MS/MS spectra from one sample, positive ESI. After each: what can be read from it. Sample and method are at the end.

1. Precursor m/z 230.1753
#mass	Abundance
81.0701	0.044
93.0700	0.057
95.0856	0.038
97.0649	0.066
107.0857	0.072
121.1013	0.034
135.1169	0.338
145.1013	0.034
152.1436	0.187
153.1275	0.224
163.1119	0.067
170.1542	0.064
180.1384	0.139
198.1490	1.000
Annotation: Likely formula C12H23NO3 ([M+H]+, ion C12H24NO3+). RT 7.3 min.
Assigned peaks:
- 198.1490 C11H20NO2+ (CH4O lost)
- 180.1384 C11H18NO+ (CH6O2 lost)
- 170.1542 C10H20NO+ (C2H4O2 lost)
- 163.1119 C11H15O+ (CH9NO2 lost)
- 153.1275 C10H17O+ (C2H7NO2 lost)
- 152.1436 C10H18N+ (C2H6O3 lost)
- 135.1169 C10H15+ (C2H9NO3 lost)
- 107.0857 C8H11+
- 97.0649 C6H9O+
- 93.0700 C7H9+
- 81.0701 C6H9+

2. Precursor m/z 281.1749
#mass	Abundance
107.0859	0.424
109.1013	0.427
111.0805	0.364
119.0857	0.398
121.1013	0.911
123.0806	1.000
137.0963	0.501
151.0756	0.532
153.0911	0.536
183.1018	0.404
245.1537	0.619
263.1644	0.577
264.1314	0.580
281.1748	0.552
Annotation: Composition C16H25O4+; not identified further. RT 7.1 min.
Assigned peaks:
- 281.1748 C16H25O4+ (precursor)
- 263.1644 C16H23O3+ (H2O lost)
- 245.1537 C16H21O2+ (2 H2O lost)
- 183.1018 C10H15O3+ (C6H10O lost)
- 153.0911 C9H13O2+
- 151.0756 C9H11O2+
- 119.0857 C9H11+
- 111.0805 C7H11O+
- 109.1013 C8H13+
- 107.0859 C8H11+

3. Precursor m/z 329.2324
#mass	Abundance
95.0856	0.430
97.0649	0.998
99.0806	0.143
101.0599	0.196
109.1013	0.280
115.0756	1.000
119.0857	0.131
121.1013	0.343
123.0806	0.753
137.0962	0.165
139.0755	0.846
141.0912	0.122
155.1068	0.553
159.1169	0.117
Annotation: Composition C18H33O5+; not identified further. RT 7.3 min.
Assigned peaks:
- 159.1169 C12H15+
- 155.1068 C9H15O2+
- 141.0912 C8H13O2+
- 139.0755 C8H11O2+
- 119.0857 C9H11+
- 115.0756 C6H11O2+
- 109.1013 C8H13+
- 101.0599 C5H9O2+
- 99.0806 C6H11O+
- 97.0649 C6H9O+
- 95.0856 C7H11+

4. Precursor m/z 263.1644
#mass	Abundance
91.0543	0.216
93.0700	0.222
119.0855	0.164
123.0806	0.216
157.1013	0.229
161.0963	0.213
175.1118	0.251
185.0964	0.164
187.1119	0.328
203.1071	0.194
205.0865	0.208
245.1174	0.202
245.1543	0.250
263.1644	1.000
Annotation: Composition C16H23O3+; not identified further. RT 7.4 min.
Assigned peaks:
- 263.1644 C16H23O3+ (precursor)
- 245.1543 C16H21O2+ (H2O lost)
- 205.0865 C12H13O3+ (C4H10 lost)
- 203.1071 C13H15O2+ (C3H8O lost)
- 187.1119 C13H15O+ (C3H8O2 lost)
- 185.0964 C13H13O+ (C3H10O2 lost)
- 175.1118 C12H15O+ (C4H8O2 lost)
- 161.0963 C11H13O+
- 157.1013 C12H13+
- 119.0855 C9H11+
- 93.0700 C7H9+
- 91.0543 C7H7+

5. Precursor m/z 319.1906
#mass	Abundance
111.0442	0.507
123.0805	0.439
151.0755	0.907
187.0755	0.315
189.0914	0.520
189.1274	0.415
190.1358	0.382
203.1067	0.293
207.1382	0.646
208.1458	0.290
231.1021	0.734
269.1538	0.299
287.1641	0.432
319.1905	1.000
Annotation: Composition C19H27O4+; not identified further. RT 7.4 min.
Assigned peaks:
- 319.1905 C19H27O4+ (precursor)
- 287.1641 C18H23O3+ (CH4O lost)
- 269.1538 C18H21O2+ (CH6O2 lost)
- 231.1021 C14H15O3+ (C5H12O lost)
- 208.1458 C13H20O2+•
- 207.1382 C13H19O2+
- 203.1067 C13H15O2+
- 190.1358 C13H18O+•
- 189.1274 C13H17O+
- 189.0914 C12H13O2+
- 187.0755 C12H11O2+
- 151.0755 C9H11O2+
- 111.0442 C6H7O2+

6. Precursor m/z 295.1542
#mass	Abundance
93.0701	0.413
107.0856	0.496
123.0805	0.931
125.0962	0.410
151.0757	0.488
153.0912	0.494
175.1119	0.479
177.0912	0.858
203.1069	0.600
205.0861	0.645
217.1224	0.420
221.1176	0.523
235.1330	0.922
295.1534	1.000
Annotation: Composition C16H23O5+; not identified further. RT 7.2 min.
Assigned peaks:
- 295.1534 C16H23O5+ (precursor)
- 235.1330 C14H19O3+ (C2H4O2 lost)
- 221.1176 C13H17O3+ (C3H6O2 lost)
- 217.1224 C14H17O2+ (C2H6O3 lost)
- 205.0861 C12H13O3+ (C4H10O2 lost)
- 203.1069 C13H15O2+ (C3H8O3 lost)
- 177.0912 C11H13O2+
- 175.1119 C12H15O+
- 153.0912 C9H13O2+
- 151.0757 C9H11O2+
- 125.0962 C8H13O+
- 107.0856 C8H11+
- 93.0701 C7H9+

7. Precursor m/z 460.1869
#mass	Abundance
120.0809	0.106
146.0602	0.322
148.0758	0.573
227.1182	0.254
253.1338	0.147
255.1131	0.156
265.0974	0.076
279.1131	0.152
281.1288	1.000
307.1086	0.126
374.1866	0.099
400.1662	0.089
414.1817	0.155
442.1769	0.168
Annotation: Likely formula C26H25N3O5 ([M+H]+, ion C26H26N3O5+). RT 7.1 min.
Assigned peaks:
- 442.1769 C26H24N3O4+ (H2O lost)
- 414.1817 C25H24N3O3+ (CH2O2 lost)
- 400.1662 C24H22N3O3+ (C2H4O2 lost)
- 374.1866 C23H24N3O2+ (C3H2O3 lost)
- 307.1086 C18H15N2O3+
- 281.1288 C17H17N2O2+
- 279.1131 C17H15N2O2+
- 265.0974 C16H13N2O2+
- 255.1131 C15H15N2O2+
- 253.1338 C16H17N2O+
- 227.1182 C14H15N2O+
- 148.0758 C9H10NO+
- 146.0602 C9H8NO+
- 120.0809 C8H10N+

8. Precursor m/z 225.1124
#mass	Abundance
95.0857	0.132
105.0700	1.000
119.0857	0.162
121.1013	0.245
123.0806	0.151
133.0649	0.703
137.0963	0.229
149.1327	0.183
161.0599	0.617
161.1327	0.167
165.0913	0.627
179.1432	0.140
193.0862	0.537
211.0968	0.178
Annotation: Composition C12H17O4+; not identified further. RT 7.2 min.
Assigned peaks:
- 211.0968 C11H15O4+ (CH2 lost)
- 193.0862 C11H13O3+ (CH4O lost)
- 165.0913 C10H13O2+ (C2H4O2 lost)
- 161.0599 C10H9O2+ (C2H8O2 lost)
- 133.0649 C9H9O+ (C3H8O3 lost)
- 119.0857 C9H11+
- 105.0700 C8H9+
- 95.0857 C7H11+

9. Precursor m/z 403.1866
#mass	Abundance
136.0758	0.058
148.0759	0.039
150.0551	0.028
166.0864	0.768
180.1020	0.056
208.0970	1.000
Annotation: Likely formula C21H26N2O6 ([M+H]+, ion C21H27N2O6+). RT 7.4 min.
Structure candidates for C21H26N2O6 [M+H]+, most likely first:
- COC(=O)CCc1c(Cc2[nH]c(C=O)c(C)c2CCC(=O)OC)[nH]c(C=O)c1C: 43%
- COC(=O)CCc1c(C=O)[nH]c(Cc2[nH]c(C=O)c(C)c2CCC(=O)OC)c1C (in silico): 3%
- none of these: 54%
Assigned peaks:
- 208.0970 C11H14NO3+
- 180.1020 C10H14NO2+
- 166.0864 C9H12NO2+
- 136.0758 C8H10NO+

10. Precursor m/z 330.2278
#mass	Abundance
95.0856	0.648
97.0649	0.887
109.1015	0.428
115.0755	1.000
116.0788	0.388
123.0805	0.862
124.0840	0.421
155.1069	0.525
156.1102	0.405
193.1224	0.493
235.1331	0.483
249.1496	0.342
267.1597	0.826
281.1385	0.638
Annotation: Likely formula C17H28O5 ([M+NH4]+, ion C17H32NO5+). RT 7.3 min.
Assigned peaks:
- 267.1597 C15H23O4+ (C2H9NO lost)
- 249.1496 C15H21O3+ (C2H11NO2 lost)
- 235.1331 C14H19O3+ (C3H13NO2 lost)
- 155.1069 C9H15O2+
- 115.0755 C6H11O2+
- 109.1015 C8H13+
- 97.0649 C6H9O+
- 95.0856 C7H11+

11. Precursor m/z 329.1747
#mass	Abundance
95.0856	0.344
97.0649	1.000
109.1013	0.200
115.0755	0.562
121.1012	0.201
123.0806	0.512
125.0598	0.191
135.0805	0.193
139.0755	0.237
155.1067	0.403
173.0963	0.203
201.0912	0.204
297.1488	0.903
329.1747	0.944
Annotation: Composition C20H25O4+; not identified further. Possibly formed in the source. RT 7.4 min.
Assigned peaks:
- 329.1747 C20H25O4+ (precursor)
- 297.1488 C19H21O3+ (CH4O lost)
- 201.0912 C13H13O2+
- 173.0963 C12H13O+
- 155.1067 C9H15O2+
- 139.0755 C8H11O2+
- 135.0805 C9H11O+
- 125.0598 C7H9O2+
- 115.0755 C6H11O2+
- 109.1013 C8H13+
- 97.0649 C6H9O+
- 95.0856 C7H11+

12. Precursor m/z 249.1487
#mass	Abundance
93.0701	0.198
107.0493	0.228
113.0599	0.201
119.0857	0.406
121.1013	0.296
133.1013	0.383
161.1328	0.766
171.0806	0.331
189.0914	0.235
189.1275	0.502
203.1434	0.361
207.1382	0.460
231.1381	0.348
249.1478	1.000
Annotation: Composition C15H21O3+; not identified further. RT 7.4 min.
Assigned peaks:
- 249.1478 C15H21O3+ (precursor)
- 231.1381 C15H19O2+ (H2O lost)
- 207.1382 C13H19O2+ (C2H2O lost)
- 203.1434 C14H19O+ (CH2O2 lost)
- 189.1275 C13H17O+ (C2H4O2 lost)
- 189.0914 C12H13O2+ (C3H8O lost)
- 171.0806 C12H11O+ (C3H10O2 lost)
- 161.1328 C12H17+ (C3H4O3 lost)
- 119.0857 C9H11+
- 113.0599 C6H9O2+
- 107.0493 C7H7O+
- 93.0701 C7H9+

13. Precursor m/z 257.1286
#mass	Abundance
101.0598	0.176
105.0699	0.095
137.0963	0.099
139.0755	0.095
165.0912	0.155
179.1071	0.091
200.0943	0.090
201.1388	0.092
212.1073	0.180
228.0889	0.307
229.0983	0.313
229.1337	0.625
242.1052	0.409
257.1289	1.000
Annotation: Composition C15H17N2O2+; not identified further. RT 7.1 min.
Assigned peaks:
- 257.1289 C15H17N2O2+ (precursor)
- 242.1052 C14H14N2O2+•
- 229.1337 C14H17N2O+ (CO lost)
- 229.0983 C13H13N2O2+ (C2H4 lost)
- 228.0889 C13H12N2O2+•
- 212.1073 C14H14NO+ (CH3NO lost)
- 201.1388 C13H17N2+ (C2O2 lost)
- 200.0943 C12H12N2O+•
- 179.1071 C11H15O2+ (C4H2N2 lost)
- 165.0912 C10H13O2+ (C5H4N2 lost)
- 139.0755 C8H11O2+
- 105.0699 C8H9+
- 101.0598 C5H9O2+

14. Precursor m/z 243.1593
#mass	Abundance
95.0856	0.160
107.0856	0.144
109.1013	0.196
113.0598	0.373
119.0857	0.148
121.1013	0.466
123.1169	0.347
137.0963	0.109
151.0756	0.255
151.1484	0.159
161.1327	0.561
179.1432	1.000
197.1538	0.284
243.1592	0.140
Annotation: Likely formula C13H22O4 ([M+H]+, ion C13H23O4+). RT 7.1 min.
Assigned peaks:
- 243.1592 C13H23O4+ (precursor)
- 197.1538 C12H21O2+ (CH2O2 lost)
- 179.1432 C12H19O+ (CH2O2 + H2O lost)
- 161.1327 C12H17+ (CH6O4 lost)
- 151.1484 C11H19+ (C2H4O4 lost)
- 123.1169 C9H15+
- 119.0857 C9H11+
- 113.0598 C6H9O2+
- 109.1013 C8H13+
- 107.0856 C8H11+
- 95.0856 C7H11+

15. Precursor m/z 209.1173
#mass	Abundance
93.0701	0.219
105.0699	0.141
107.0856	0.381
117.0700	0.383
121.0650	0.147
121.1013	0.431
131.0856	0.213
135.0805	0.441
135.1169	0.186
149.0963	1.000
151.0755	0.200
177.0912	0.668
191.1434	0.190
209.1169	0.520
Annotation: Level 3: related to the [M+H]+ ion of Methyl jasmonate, CCC=CCC1C(=O)CCC1CC(=O)OC, with -CH4 (-16.0313 Da). Ion C12H17O3+, neutral C12H16O3. The formula is firmer than the structure. RT 7.3 min.
Assigned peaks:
- 209.1169 C12H17O3+ (precursor)
- 177.0912 C11H13O2+ (CH4O lost)
- 151.0755 C9H11O2+ (C3H6O lost)
- 149.0963 C10H13O+ (C2H4O2 lost)
- 135.0805 C9H11O+ (C3H6O2 lost)
- 131.0856 C10H11+ (C2H6O3 lost)
- 117.0700 C9H9+ (C3H8O3 lost)
- 107.0856 C8H11+
- 105.0699 C8H9+
- 93.0701 C7H9+

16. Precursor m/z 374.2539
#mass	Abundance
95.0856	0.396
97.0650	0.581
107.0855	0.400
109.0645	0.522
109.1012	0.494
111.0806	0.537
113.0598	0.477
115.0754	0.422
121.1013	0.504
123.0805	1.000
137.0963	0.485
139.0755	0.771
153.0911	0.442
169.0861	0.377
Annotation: Likely formula C19H32O6 ([M+NH4]+, ion C19H36NO6+). RT 7.3 min.
Assigned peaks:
- 169.0861 C9H13O3+
- 153.0911 C9H13O2+
- 139.0755 C8H11O2+
- 115.0754 C6H11O2+
- 113.0598 C6H9O2+
- 111.0806 C7H11O+
- 109.1012 C8H13+
- 109.0645 C7H9O+
- 107.0855 C8H11+
- 97.0650 C6H9O+
- 95.0856 C7H11+

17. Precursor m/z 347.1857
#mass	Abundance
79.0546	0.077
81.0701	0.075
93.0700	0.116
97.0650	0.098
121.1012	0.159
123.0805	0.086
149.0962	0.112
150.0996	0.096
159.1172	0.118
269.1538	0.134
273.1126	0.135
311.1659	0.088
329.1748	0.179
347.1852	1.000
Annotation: Composition C20H27O5+; not identified further. RT 7.2 min.
Structure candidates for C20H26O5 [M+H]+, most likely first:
- CC(=CC1CC(C)=CC(=O)O1)CCC=C(C)C1=CC(=O)C(C)(C)OO1: 8%
- Heteroplexisolide C, CC(C)=CC1OC(=O)C(=CCCC(C)=CCCC2=CC(=O)OC2)C1O: 3%
- none of these: 89%
Assigned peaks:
- 347.1852 C20H27O5+ (precursor)
- 329.1748 C20H25O4+ (H2O lost)
- 273.1126 C16H17O4+ (C4H10O lost)
- 269.1538 C18H21O2+ (C2H6O3 lost)
- 159.1172 C12H15+
- 149.0962 C10H13O+
- 97.0650 C6H9O+
- 93.0700 C7H9+
- 81.0701 C6H9+
- 79.0546 C6H7+

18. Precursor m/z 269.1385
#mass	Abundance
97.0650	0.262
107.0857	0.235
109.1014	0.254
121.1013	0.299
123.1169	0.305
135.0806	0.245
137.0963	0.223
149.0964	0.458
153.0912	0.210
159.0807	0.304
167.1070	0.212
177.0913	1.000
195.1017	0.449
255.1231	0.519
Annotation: Composition C14H21O5+; not identified further. RT 7.4 min.
Assigned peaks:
- 255.1231 C13H19O5+ (CH2 lost)
- 195.1017 C11H15O3+ (C3H6O2 lost)
- 177.0913 C11H13O2+ (C3H8O3 lost)
- 167.1070 C10H15O2+
- 159.0807 C11H11O+
- 153.0912 C9H13O2+
- 149.0964 C10H13O+
- 135.0806 C9H11O+
- 123.1169 C9H15+
- 109.1014 C8H13+
- 107.0857 C8H11+
- 97.0650 C6H9O+

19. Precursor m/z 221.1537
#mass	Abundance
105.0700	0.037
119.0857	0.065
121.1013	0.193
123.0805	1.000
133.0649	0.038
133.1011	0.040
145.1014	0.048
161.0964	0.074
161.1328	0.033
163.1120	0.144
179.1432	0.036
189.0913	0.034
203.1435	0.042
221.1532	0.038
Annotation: Composition C14H21O2+; not identified further. RT 7.1 min.
Assigned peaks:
- 221.1532 C14H21O2+ (precursor)
- 203.1435 C14H19O+ (H2O lost)
- 163.1120 C11H15O+ (C3H6O lost)
- 161.0964 C11H13O+ (C3H8O lost)
- 145.1014 C11H13+ (C3H8O2 lost)
- 119.0857 C9H11+

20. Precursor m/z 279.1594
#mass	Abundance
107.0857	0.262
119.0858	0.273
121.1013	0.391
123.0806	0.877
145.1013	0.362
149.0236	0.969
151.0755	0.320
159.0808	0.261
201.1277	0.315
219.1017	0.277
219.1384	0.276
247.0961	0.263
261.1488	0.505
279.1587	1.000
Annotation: Composition C16H23O4+; not identified further. RT 7.4 min.
Assigned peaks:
- 279.1587 C16H23O4+ (precursor)
- 261.1488 C16H21O3+ (H2O lost)
- 219.1384 C14H19O2+ (C2H4O2 lost)
- 219.1017 C13H15O3+ (C3H8O lost)
- 201.1277 C14H17O+ (C2H6O3 lost)
- 159.0808 C11H11O+
- 151.0755 C9H11O2+
- 149.0236 C8H5O3+
- 145.1013 C11H13+
- 119.0858 C9H11+
- 107.0857 C8H11+

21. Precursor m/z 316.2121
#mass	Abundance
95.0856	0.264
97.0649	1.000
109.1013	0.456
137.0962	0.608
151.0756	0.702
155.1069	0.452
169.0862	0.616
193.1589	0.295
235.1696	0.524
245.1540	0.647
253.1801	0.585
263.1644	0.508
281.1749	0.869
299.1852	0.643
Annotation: Likely formula C16H26O5 ([M+NH4]+, ion C16H30NO5+). RT 7.1 min.
Assigned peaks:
- 299.1852 C16H27O5+ (NH3 lost)
- 281.1749 C16H25O4+ (H2O + NH3 lost)
- 263.1644 C16H23O3+ (2 H2O + NH3 lost)
- 253.1801 C15H25O3+ (CH5NO2 lost)
- 245.1540 C16H21O2+ (H9NO3 lost)
- 235.1696 C15H23O2+ (CH7NO3 lost)
- 193.1589 C13H21O+
- 169.0862 C9H13O3+
- 155.1069 C9H15O2+
- 151.0756 C9H11O2+
- 109.1013 C8H13+
- 97.0649 C6H9O+
- 95.0856 C7H11+

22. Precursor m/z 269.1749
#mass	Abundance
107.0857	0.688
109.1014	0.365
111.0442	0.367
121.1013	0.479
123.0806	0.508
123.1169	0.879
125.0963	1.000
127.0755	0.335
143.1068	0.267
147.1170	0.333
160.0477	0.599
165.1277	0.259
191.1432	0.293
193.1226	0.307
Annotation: Composition C15H25O4+; not identified further. RT 7.2 min.
Assigned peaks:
- 193.1226 C12H17O2+ (C3H8O2 lost)
- 191.1432 C13H19O+ (C2H6O3 lost)
- 165.1277 C11H17O+
- 147.1170 C11H15+
- 143.1068 C8H15O2+
- 127.0755 C7H11O2+
- 125.0963 C8H13O+
- 123.1169 C9H15+
- 111.0442 C6H7O2+
- 109.1014 C8H13+
- 107.0857 C8H11+

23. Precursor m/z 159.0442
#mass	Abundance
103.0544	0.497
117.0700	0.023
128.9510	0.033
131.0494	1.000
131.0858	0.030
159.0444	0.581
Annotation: Composition C10H7O2+; not identified further. RT 7.2 min.
Assigned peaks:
- 159.0444 C10H7O2+ (precursor)
- 131.0494 C9H7O+ (CO lost)
- 103.0544 C8H7+ (C2O2 lost)

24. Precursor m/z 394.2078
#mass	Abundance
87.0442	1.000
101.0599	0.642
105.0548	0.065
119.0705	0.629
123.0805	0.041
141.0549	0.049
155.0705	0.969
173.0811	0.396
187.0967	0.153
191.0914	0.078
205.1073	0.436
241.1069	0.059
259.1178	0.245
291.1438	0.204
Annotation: Likely formula C17H28O9 ([M+NH4]+, ion C17H32NO9+). RT 7.4 min.
Assigned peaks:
- 291.1438 C13H23O7+
- 259.1178 C12H19O6+
- 205.1073 C9H17O5+
- 191.0914 C8H15O5+
- 187.0967 C9H15O4+
- 173.0811 C8H13O4+
- 155.0705 C8H11O3+
- 141.0549 C7H9O3+
- 119.0705 C5H11O3+
- 105.0548 C4H9O3+
- 101.0599 C5H9O2+
- 87.0442 C4H7O2+

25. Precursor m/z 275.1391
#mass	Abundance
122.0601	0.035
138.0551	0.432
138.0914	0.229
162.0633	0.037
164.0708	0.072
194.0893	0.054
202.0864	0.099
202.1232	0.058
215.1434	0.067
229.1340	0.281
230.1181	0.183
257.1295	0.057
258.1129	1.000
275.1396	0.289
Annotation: Likely formula C15H18N2O3 ([M+H]+, ion C15H19N2O3+). RT 7.1 min.
Assigned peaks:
- 275.1396 C15H19N2O3+ (precursor)
- 258.1129 C15H16NO3+ (NH3 lost)
- 257.1295 C15H17N2O2+ (H2O lost)
- 230.1181 C14H16NO2+ (CH3NO lost)
- 229.1340 C14H17N2O+ (CH2O2 lost)
- 202.1232 C13H16NO+ (C2H3NO2 lost)
- 202.0864 C12H12NO2+ (C3H7NO lost)
- 164.0708 C9H10NO2+
- 138.0914 C8H12NO+
- 138.0551 C7H8NO2+

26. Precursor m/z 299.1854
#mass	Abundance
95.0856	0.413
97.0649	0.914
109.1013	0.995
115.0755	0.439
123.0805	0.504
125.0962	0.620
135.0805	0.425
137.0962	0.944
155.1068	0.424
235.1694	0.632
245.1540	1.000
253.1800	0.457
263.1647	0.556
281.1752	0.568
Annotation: Composition C16H27O5+; not identified further. RT 7.1 min.
Assigned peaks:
- 281.1752 C16H25O4+ (H2O lost)
- 263.1647 C16H23O3+ (2 H2O lost)
- 253.1800 C15H25O3+ (CH2O2 lost)
- 245.1540 C16H21O2+ (3 H2O lost)
- 235.1694 C15H23O2+ (CH2O2 + H2O lost)
- 155.1068 C9H15O2+
- 135.0805 C9H11O+
- 125.0962 C8H13O+
- 115.0755 C6H11O2+
- 109.1013 C8H13+
- 97.0649 C6H9O+
- 95.0856 C7H11+

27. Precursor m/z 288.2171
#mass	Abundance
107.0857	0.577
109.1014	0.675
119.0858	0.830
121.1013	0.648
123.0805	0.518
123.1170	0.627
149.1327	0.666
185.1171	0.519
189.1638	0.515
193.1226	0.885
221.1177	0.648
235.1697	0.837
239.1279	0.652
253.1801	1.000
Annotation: Likely formula C15H26O4 ([M+NH4]+, ion C15H30NO4+). RT 7.2 min.
Assigned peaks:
- 253.1801 C15H25O3+ (H2O + NH3 lost)
- 235.1697 C15H23O2+ (2 H2O + NH3 lost)
- 193.1226 C12H17O2+ (C3H13NO2 lost)
- 189.1638 C14H21+ (CH9NO4 lost)
- 185.1171 C10H17O3+
- 149.1327 C11H17+
- 123.1170 C9H15+
- 119.0858 C9H11+
- 109.1014 C8H13+
- 107.0857 C8H11+

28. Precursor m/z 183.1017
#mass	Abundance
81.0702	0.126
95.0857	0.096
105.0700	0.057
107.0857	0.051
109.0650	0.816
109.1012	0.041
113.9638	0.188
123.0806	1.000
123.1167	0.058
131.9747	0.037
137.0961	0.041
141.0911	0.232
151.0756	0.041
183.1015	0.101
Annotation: Composition C10H15O3+; not identified further. RT 7.3 min.
Assigned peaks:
- 183.1015 C10H15O3+ (precursor)
- 151.0756 C9H11O2+ (CH4O lost)
- 141.0911 C8H13O2+ (C2H2O lost)
- 109.1012 C8H13+ (C2H2O3 lost)
- 109.0650 C7H9O+ (C3H6O2 lost)
- 107.0857 C8H11+ (C2H4O3 lost)
- 105.0700 C8H9+ (C2H6O3 lost)
- 95.0857 C7H11+ (C3H4O3 lost)
- 81.0702 C6H9+

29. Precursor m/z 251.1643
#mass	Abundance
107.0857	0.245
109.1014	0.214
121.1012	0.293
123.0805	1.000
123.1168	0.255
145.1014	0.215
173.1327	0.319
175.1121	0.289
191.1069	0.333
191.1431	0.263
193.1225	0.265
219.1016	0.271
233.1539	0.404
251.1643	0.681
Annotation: Composition C15H23O3+; not identified further. RT 7.5 min.
Assigned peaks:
- 251.1643 C15H23O3+ (precursor)
- 233.1539 C15H21O2+ (H2O lost)
- 193.1225 C12H17O2+ (C3H6O lost)
- 191.1431 C13H19O+ (C2H4O2 lost)
- 191.1069 C12H15O2+ (C3H8O lost)
- 175.1121 C12H15O+ (C3H8O2 lost)
- 173.1327 C13H17+ (C2H6O3 lost)
- 145.1014 C11H13+
- 123.1168 C9H15+
- 109.1014 C8H13+
- 107.0857 C8H11+

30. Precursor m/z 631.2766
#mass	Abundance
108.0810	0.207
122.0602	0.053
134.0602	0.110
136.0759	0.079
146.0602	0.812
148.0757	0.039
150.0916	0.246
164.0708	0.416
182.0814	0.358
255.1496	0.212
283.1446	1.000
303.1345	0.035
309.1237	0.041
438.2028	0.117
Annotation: Likely formula C34H38N4O8 ([M+H]+, ion C34H39N4O8+). Class: Tetrapyrroles and derivatives. RT 7.3 min.
Structure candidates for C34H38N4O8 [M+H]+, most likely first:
- Brassica napus non-fluorescent chlorophyll catabolite 3, C=CC1=C(C)C(Cc2[nH]c(C3c4[nH]c(Cc5[nH]c(C=O)c(C)c5CCO)c(C)c4C(=O)C3C(=O)O)c(CCC(=O)O)c2C)NC1=O: 13%
- CCc1c(Cc2[nH]c3c(c2C)C(=O)C(C(=O)O)C3c2[nH]c(CC3NC(=O)C(C4CO4)=C3C)c(C)c2CCC(=O)O)[nH]c(C=O)c1C (in silico): 11%
- none of these: 76%
Assigned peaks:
- 438.2028 C24H28N3O5+
- 309.1237 C18H17N2O3+
- 283.1446 C17H19N2O2+
- 255.1496 C16H19N2O+
- 182.0814 C9H12NO3+
- 164.0708 C9H10NO2+
- 150.0916 C9H12NO+
- 146.0602 C9H8NO+
- 136.0759 C8H10NO+
- 134.0602 C8H8NO+
- 122.0602 C7H8NO+
- 108.0810 C7H10N+

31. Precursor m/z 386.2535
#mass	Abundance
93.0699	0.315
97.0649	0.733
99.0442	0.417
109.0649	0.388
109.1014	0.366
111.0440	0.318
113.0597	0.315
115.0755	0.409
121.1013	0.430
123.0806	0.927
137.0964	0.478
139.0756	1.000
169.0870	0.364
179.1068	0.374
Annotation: Likely formula C20H32O6 ([M+NH4]+, ion C20H36NO6+). RT 7.3 min.
Assigned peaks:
- 179.1068 C11H15O2+
- 169.0870 C9H13O3+
- 139.0756 C8H11O2+
- 115.0755 C6H11O2+
- 113.0597 C6H9O2+
- 111.0440 C6H7O2+
- 109.1014 C8H13+
- 109.0649 C7H9O+
- 99.0442 C5H7O2+
- 97.0649 C6H9O+
- 93.0699 C7H9+

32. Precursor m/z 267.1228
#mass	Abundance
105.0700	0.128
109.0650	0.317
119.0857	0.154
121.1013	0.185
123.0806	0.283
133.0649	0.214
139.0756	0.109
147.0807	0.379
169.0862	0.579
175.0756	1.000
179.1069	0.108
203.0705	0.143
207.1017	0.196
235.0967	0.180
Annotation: Composition C14H19O5+; not identified further. RT 7.2 min.
Assigned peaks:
- 235.0967 C13H15O4+ (CH4O lost)
- 207.1017 C12H15O3+ (C2H4O2 lost)
- 203.0705 C12H11O3+ (C2H8O2 lost)
- 179.1069 C11H15O2+ (C3H4O3 lost)
- 175.0756 C11H11O2+ (C3H8O3 lost)
- 169.0862 C9H13O3+ (C5H6O2 lost)
- 147.0807 C10H11O+
- 139.0756 C8H11O2+
- 133.0649 C9H9O+
- 119.0857 C9H11+
- 109.0650 C7H9O+
- 105.0700 C8H9+

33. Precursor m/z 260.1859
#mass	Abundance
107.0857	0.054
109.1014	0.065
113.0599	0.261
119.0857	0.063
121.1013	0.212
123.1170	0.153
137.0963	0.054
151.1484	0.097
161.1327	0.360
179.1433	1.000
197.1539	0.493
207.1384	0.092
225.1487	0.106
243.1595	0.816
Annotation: Composition C13H26NO4+; not identified further. RT 7.2 min.
Assigned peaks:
- 243.1595 C13H23O4+ (NH3 lost)
- 225.1487 C13H21O3+ (H2O + NH3 lost)
- 207.1384 C13H19O2+ (2 H2O + NH3 lost)
- 197.1539 C12H21O2+ (CH5NO2 lost)
- 179.1433 C12H19O+ (CH7NO3 lost)
- 161.1327 C12H17+ (CH9NO4 lost)
- 151.1484 C11H19+
- 123.1170 C9H15+
- 119.0857 C9H11+
- 113.0599 C6H9O2+
- 109.1014 C8H13+
- 107.0857 C8H11+

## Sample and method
Sample origin: Pseudo-nitzschia cuspidata
Instrument: Q Exactive
Method: Q Exactive
Treatment: jasmonic acid
Study: 220420 PcuspJA EnvMetabOrbi
Keywords: Ocean
MassIVE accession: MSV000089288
